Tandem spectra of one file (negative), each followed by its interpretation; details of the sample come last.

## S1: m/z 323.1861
57.0345 149 C3H5O-
59.0138 141 C2H3O2-
71.0502 104 C4H7O-
83.0502 54 C5H7O-
85.0294 42 C4H5O2-
95.0503 106 C6H7O-
109.0660 68 C7H9O-
113.0608 78 C6H9O2-
177.1282 50 C12H17O-
189.1283 57 C13H17O-
195.1387 48 C12H19O2-
209.1185 105 C12H17O3-
237.1494 999 C14H21O3- (C4H6O2 lost)
238.1528 64
243.1747 47
287.1651 320 C18H23O3- (2 H2O lost)
305.1756 434 C18H25O4- (H2O lost)
306.1783 43
323.1866 103 precursor
Assignment: Likely formula C18H28O5 ([M-H]-, ion C18H27O5-). (p = 0.93). Energy setting: 27.5.

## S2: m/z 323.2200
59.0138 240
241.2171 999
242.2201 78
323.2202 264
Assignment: Unknown. Energy setting: 27.5.

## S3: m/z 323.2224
59.0138 76 C2H3O2-
85.0659 27 C5H9O-
96.9600 18
151.1132 9 C10H15O-
171.1027 34 C9H15O3-
193.1600 22 C13H21O-
209.1549 12 C13H21O2-
220.1461 17
237.1494 190 C14H21O3- (C5H10O lost)
238.1528 20
265.1482 17
305.2110 37
323.2224 999 precursor
Assignment: Likely formula C19H32O4 ([M-H]-, ion C19H31O4-). (p = 0.99). Energy setting: 27.5.

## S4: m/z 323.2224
59.0137 87 C2H3O2-
261.2218 44
305.2119 999 C19H29O3- (H2O lost)
306.2155 124
323.2224 217 precursor
Assignment: Likely formula C19H32O4 ([M-H]-, ion C19H31O4-). (p = 0.98). Energy setting: 27.5.

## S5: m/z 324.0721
59.0137 88 C2H3O2-
68.9981 705 C3HO2-
71.0137 39 C3H3O2-
89.0244 30 C3H5O3-
96.9930 600 C4HO3-
119.0502 312 C8H7O-
120.0090 87
148.0039 338
162.0191 46
163.0272 367 C8H5NO3-•
163.0401 270 C9H7O3-
164.0348 63 C8H6NO3-
178.0508 430 C9H8NO3-
180.0662 36 C9H10NO3-
191.0221 46
205.0381 30
206.0094 34
233.0326 36
234.0404 31 C11H8NO5- (C3H6O3 lost)
236.0559 83
264.0510 431 C12H10NO6- (C2H4O2 lost)
265.0540 32
309.0493 48
324.0721 999 precursor
Assignment: Composition C14H14NO8-; not identified further. (p = 0.99). Energy setting: 27.5.

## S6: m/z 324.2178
130.0872 999 C6H12NO2-
237.1492 92 C14H21O3- (C4H9NO lost)
289.1806 61 C18H25O3- (H2O + NH3 lost)
324.2175 533 precursor
Assignment: Composition C18H30NO4-; not identified further. (p = 0.99). Energy setting: 27.5.

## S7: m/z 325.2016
59.0138 78 C2H3O2-
63.9622 52
121.0297 47 C7H5O2-
122.0374 55
167.1443 84 C11H19O-
193.1600 44 C13H21O-
249.1857 402 C16H25O2- (C2H4O3 lost)
275.1650 286 C17H23O3- (CH6O2 lost)
281.2121 84 C17H29O3- (CO2 lost)
293.1757 999 C17H25O4- (CH4O lost)
294.1799 114
307.1910 64
325.2026 878 precursor
Assignment: Likely formula C18H30O5 ([M-H]-, ion C18H29O5-). (p = 0.98). Energy setting: 27.5.
Structure candidates for C18H30O5 [M-H]-, most likely first: 11-(2-methoxy-3,4-dimethyl-5-oxofuran-2-yl)undecanoic acid, COC1(CCCCCCCCCCC(=O)O)OC(=O)C(C)=C1C, p=19%; COC(=O)CCCCCCCCCCC1(O)OC(=O)C(C)=C1C, p=5%; CCC=C(C)C=CCCCC1(OC)CC(C)C(CC(=O)O)OO1, p=3%; something else, p=73%

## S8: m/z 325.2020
57.0344 173 C3H5O-
59.0138 77 C2H3O2-
71.0501 67 C4H7O-
83.0502 60 C5H7O-
97.0293 49 C5H5O2-
97.0658 58 C6H9O-
109.0658 280 C7H9O-
127.0761 51 C7H11O2-
169.1231 44 C10H17O2-
195.1385 63 C12H19O2-
197.1183 350 C11H17O3-
209.1184 82 C12H17O3-
211.1339 280 C12H19O3-
227.1283 48
235.1335 47 C14H19O3- (C4H10O2 lost)
237.1495 999 C14H21O3- (C4H8O2 lost)
238.1534 99
249.1498 43 C15H21O3- (C3H8O2 lost)
289.1806 501 C18H25O3- (2 H2O lost)
290.1842 66
307.1908 125
325.2017 664 precursor
Assignment: Likely formula C18H30O5 ([M-H]-, ion C18H29O5-). (p = 0.96). Energy setting: 27.5.

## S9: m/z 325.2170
149.0971 948 C10H13O-
150.1004 71
163.1127 999 C11H15O-
164.1159 66
183.0119 544
184.0194 106
216.0094 45
325.2165 888 precursor
Assignment: Likely formula C22H30O2 ([M-H]-, ion C22H29O2-). (p = 0.99). Energy setting: 27.5.
Structure candidates for C22H30O2 [M-H]-, most likely first: Cc1cc(Cc2cc(C)cc(C(C)(C)C)c2O)c(O)c(C(C)C)c1, p=19%; Cc1cc(Cc2cccc(C(C)(C)C)c2O)c(O)c(C(C)(C)C)c1, p=5%; Cc1cc(Cc2cc(C(C)(C)C)ccc2O)c(O)c(C(C)(C)C)c1, p=4%; Cc1cc(O)c(C(C)C)cc1Cc1cc(C(C)(C)C)c(O)cc1C, p=3%; Cc1cc(C(C)(C)C)cc(Cc2cc(C(C)(C)C)ccc2O)c1O (in silico), p=3%; something else, p=66%

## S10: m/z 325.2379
57.0344 21 C3H5O-
59.0137 126 C2H3O2-
83.0500 20 C5H7O-
121.1021 43 C9H13-
123.0817 27 C8H11O-
127.1123 16 C8H15O-
139.1127 185 C9H15O-
151.1125 102 C10H15O-
165.1287 25 C11H17O-
171.1026 281 C9H15O3-
172.1056 19
177.1280 61 C12H17O-
183.0117 34
183.1015 65
197.0275 37
275.2018 98 C18H27O2- (CH6O2 lost)
293.2121 128 C18H29O3- (CH4O lost)
297.7109 15
307.1923 27
307.2270 218
308.2311 28
325.2378 999 precursor
Assignment: Composition C19H33O4-; not identified further. (p = 1.00). Energy setting: 27.5.

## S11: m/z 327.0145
149.0244 91
159.0454 55
171.0449 33
173.0242 713
174.0274 43
183.0448 85
197.0248 52
209.0241 42
211.0399 71 C13H7O3-
215.0346 85
225.0195 32
227.0349 329 C13H7O4- (C3O4 lost)
238.0263 41
239.0351 115
241.0141 81
253.0138 59
255.0295 400
265.0133 71
266.0211 45
283.0245 786
284.0284 81
309.0039 322
310.0054 35
312.1203 46
327.0143 999 precursor
Assignment: Likely formula C16H8O8 ([M-H]-, ion C16H7O8-). (p = 0.99). Energy setting: 27.5.
Structure candidates for C16H8O8 [M-H]-, most likely first: O=C(O)c1c(O)cc2oc3oc4cc(O)ccc4c3c(=O)c2c1O (in silico), p=20%; something else, p=80%

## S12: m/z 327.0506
65.0032 186 C4HO-
67.0188 52 C4H3O-
68.9982 43 C3HO2-
79.0189 26 C5H3O-
83.0139 19 C4H3O2-
89.0031 24
91.0188 23
95.0138 38 C5H3O2-
107.0138 72
111.0087 27 C5H3O3-
123.0088 65
132.0218 45
133.0291 18 C8H5O2-
147.0453 49 C9H7O2-
151.0034 61
171.1026 60
176.9829 27
178.9984 264
198.0323 33
200.0108 34
201.0190 29
210.0311 17
211.0394 36
212.0471 29
215.0349 59 C12H7O4-
226.0258 21
227.0338 29
240.0425 25
254.0217 56
255.0284 34
256.0367 22
283.0245 39
284.0320 95
299.0556 48
312.0271 66
327.0504 999 precursor
Assignment: Likely formula C17H12O7 ([M-H]-, ion C17H11O7-). (p = 0.98). Energy setting: 27.5.
Structure candidates for C17H12O7 [M-H]-, most likely first: COc1cccc(-c2c(O)oc3cc4c(c(O)c3c2=O)OCO4)c1, p=36%; COc1ccc(O)c(-c2coc3cc4c(c(O)c3c2=O)OCO4)c1, p=7%; something else, p=57%

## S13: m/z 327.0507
141.0344 45
169.0294 383
197.0244 98
211.0400 160 C13H7O3-
212.0476 165 C13H8O3-•
213.0193 62
225.0187 48
228.0428 40
241.0133 48
256.0374 92
268.0011 168
269.0077 83
283.0245 265
284.0297 50
297.0039 185
311.0194 112
312.0272 999
313.0309 104
327.0505 875 precursor
Assignment: Likely formula C17H12O7 ([M-H]-, ion C17H11O7-). (p = 0.99). Energy setting: 27.5.
Structure candidates for C17H12O7 [M-H]-, most likely first: COc1cc2c(cc1O)oc1oc3cc(O)cc(OC)c3c(=O)c12, p=6%; COc1ccc2c(oc(=O)c3c4cc(O)c(O)cc4oc23)c1OC, p=4%; Bryaquinone, COC1=CC(=O)C(=O)c2oc3c(c21)COc1c-3ccc(OC)c1O, p=4%; something else, p=86%

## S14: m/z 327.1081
59.0137 361 C2H3O2-
71.0138 241 C3H3O2-
72.9931 41 C2HO3-
78.9590 42
85.0295 94 C4H5O2-
89.0244 202 C3H5O3-
96.9601 127
101.0243 138 C4H5O3-
113.0245 74 C5H5O3-
119.0349 72 C4H7O4-
119.0500 58 C8H7O-
129.0192 63 C5H5O4-
136.0403 305
147.0451 999 C9H7O2-
148.0485 51
165.0555 153 C9H9O3-
191.0556 66 C7H11O6-
327.1082 708 precursor
Assignment: Likely formula C15H20O8 ([M-H]-, ion C15H19O8-). (p = 0.96). Energy setting: 27.5.
Structure candidates for C15H20O8 [M-H]-, most likely first: O=C(O)C(Cc1ccccc1)OC1OC(CO)C(O)C(O)C1O (in silico), p=22%; something else, p=78%

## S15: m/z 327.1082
59.0138 331 C2H3O2-
71.0138 193 C3H3O2-
85.0295 41 C4H5O2-
89.0244 167 C3H5O3-
96.9601 103
101.0244 132 C4H5O3-
113.0244 75 C5H5O3-
119.0349 86 C4H7O4-
119.0499 48 C8H7O-
147.0452 999 C9H7O2-
148.0484 45
165.0556 139 C9H9O3-
327.1084 649 precursor
Assignment: Likely formula C15H20O8 ([M-H]-, ion C15H19O8-). (p = 0.99). Energy setting: 27.5.
Structure candidates for C15H20O8 [M-H]-, most likely first: O=C(O)C(Cc1ccccc1)OC1OC(CO)C(O)C(O)C1O (in silico), p=22%; something else, p=78%

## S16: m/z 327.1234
121.0294 164 C7H5O2-
135.0461 41 C8H7O2-
147.0453 52 C9H7O2-
148.0526 41
163.0398 34 C9H7O3-
175.0398 194 C10H7O3-
190.0638 45
222.0515 58
223.0767 53 C15H11O2-
225.0557 32 C14H9O3-
233.0605 45 C16H9O2- (C3H10O3 lost)
239.0712 60 C15H11O3- (C4H8O2 lost)
249.0556 33 C16H9O3- (C3H10O2 lost)
250.0629 36
251.0710 102 C16H11O3- (C3H8O2 lost)
261.0556 59 C17H9O3- (C2H10O2 lost)
267.0657 87
268.0739 43
269.0815 187
279.0660 188 C17H11O4- (C2H8O lost)
283.0958 46
294.0895 76
297.0765 796 C17H13O5- (C2H6 lost)
297.1110 38
298.0793 73
309.1129 261 C19H17O4- (H2O lost)
311.0924 32 C18H15O5- (CH4 lost)
312.0999 508 C18H16O5-•
313.1035 56
327.1235 999 precursor
Assignment: Likely formula C19H20O5 ([M-H]-, ion C19H19O5-). (p = 1.00). Energy setting: 27.5.

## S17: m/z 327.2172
59.0136 56 C2H3O2-
73.0293 61 C3H5O2-
97.0659 49 C6H9O-
102.0559 74
112.0527 77
115.0766 61 C6H11O2-
127.1129 76 C8H15O-
128.0353 50
129.0923 46 C7H13O2-
155.1077 915 C9H15O2-
156.1111 63
171.1026 608 C9H15O3-
172.1060 43
185.1178 74 C10H17O3-
197.1180 83 C11H17O3-
199.1699 52 C12H23O2-
291.1969 103 C18H27O3- (2 H2O lost)
299.2213 40
309.2073 374 C18H29O4- (H2O lost)
310.2091 57
327.2174 999 precursor
Assignment: Composition C18H31O5-; not identified further. (p = 1.00). Energy setting: 27.5.

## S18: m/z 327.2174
69.9525 46
73.0295 42 C3H5O2-
83.0502 70 C5H7O-
129.0922 156 C7H13O2-
141.0921 83 C8H13O2-
155.1078 339 C9H15O2-
163.1129 41 C11H15O-
165.1286 63 C11H17O-
171.1026 246 C9H15O3-
185.1183 275 C10H17O3-
197.1181 257 C11H17O3-
209.1182 999 C12H17O3-
210.1224 72
227.1287 171 C12H19O4-
283.0499 85
291.1964 128 C18H27O3- (2 H2O lost)
309.2069 328 C18H29O4- (H2O lost)
310.2097 44
327.2171 946 precursor
Assignment: Likely formula C18H32O5 ([M-H]-, ion C18H31O5-). (p = 0.97). Energy setting: 27.5.

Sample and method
Organism listed for the study: Bassia scoparia
MS platform: Q Exactive
Project: Reference metabolome of Bassia scoparia, several tissues, redundant spectra removed
